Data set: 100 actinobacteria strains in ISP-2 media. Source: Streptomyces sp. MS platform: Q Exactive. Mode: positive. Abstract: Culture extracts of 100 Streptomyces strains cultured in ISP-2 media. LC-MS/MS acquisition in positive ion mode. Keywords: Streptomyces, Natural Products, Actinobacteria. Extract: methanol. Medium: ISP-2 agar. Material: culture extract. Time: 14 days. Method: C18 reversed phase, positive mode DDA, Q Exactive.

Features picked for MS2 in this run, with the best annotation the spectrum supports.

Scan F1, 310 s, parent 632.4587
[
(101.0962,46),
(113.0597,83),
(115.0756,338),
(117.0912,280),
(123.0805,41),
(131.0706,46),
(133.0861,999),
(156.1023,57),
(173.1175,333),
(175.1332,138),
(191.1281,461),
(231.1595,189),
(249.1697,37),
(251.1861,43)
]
Ion C30H66NO12+, likely [M+NH4]+ of C30H62O12; structure open.
Annotated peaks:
- 251.1861 C12H27O5+
- 231.1595 C12H23O4+
- 191.1281 C9H19O4+
- 175.1332 C9H19O3+
- 173.1175 C9H17O3+
- 156.1023 C8H14NO2+
- 133.0861 C6H13O3+
- 131.0706 C6H11O3+
- 123.0805 C8H11O+
- 117.0912 C6H13O2+
- 115.0756 C6H11O2+
- 113.0597 C6H9O2+
- 101.0962 C6H13O+

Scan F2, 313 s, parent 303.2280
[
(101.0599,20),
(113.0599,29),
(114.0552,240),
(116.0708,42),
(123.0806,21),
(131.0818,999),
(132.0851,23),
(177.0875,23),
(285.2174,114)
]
Formula only (level 4): C15H30N2O4, [M+H]+.
Annotated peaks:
- 285.2174 C15H29N2O3+ loss of H2O
- 131.0818 C5H11N2O2+
- 116.0708 C5H10NO2+
- 114.0552 C5H8NO2+

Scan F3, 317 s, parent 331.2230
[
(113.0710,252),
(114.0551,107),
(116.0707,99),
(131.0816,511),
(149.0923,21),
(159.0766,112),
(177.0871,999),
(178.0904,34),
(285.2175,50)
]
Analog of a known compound (CCCCCCCCCC(=O)NC(CCO)C(=O)O); mass difference +57.0215, +C2H3NO. Formula C16H30N2O5, [M+H]+. The link is tentative.
Annotated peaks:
- 285.2175 C15H29N2O3+ loss of CH2O2
- 177.0871 C6H13N2O4+
- 159.0766 C6H11N2O3+
- 131.0816 C5H11N2O2+
- 113.0710 C5H9N2O+

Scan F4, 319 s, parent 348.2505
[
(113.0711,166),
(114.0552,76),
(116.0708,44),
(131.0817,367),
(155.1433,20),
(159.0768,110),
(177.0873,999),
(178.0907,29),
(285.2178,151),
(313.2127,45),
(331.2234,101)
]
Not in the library, but it fragments like a known compound (CCCCCCCCCC(=O)NC(CCCNC(N)=O)C(=O)O) offset by +18.0106 = +H2O. Ion formula C16H34N3O5+. The formula is firmer than the structure.
Annotated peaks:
- 331.2234 C16H31N2O5+ loss of NH3
- 313.2127 C16H29N2O4+ loss of H2O + NH3
- 177.0873 C6H13N2O4+
- 159.0768 C6H11N2O3+
- 155.1433 C10H19O+
- 131.0817 C5H11N2O2+
- 116.0708 C5H10NO2+
- 114.0552 C5H8NO2+
- 113.0711 C5H9N2O+

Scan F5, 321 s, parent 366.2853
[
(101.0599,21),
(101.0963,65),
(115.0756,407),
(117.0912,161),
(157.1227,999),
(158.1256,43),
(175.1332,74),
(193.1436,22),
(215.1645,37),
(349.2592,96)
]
Ion C18H40NO6+, likely [M+NH4]+ of C18H36O6; structure open.
Structure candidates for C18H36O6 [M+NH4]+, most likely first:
- 1,5,9,13,17,21-hexaoxacyclotetracosane, C1COCCCOCCCOCCCOCCCOCCCOC1: 0.08
- CC1COC(C)COC(C)COC(C)COC(C)COC(C)CO1: 0.08
- other: 0.84
Annotated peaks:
- 349.2592 C18H37O6+ loss of NH3
- 175.1332 C9H19O3+
- 157.1227 C9H17O2+
- 117.0912 C6H13O2+
- 115.0756 C6H11O2+
- 101.0963 C6H13O+
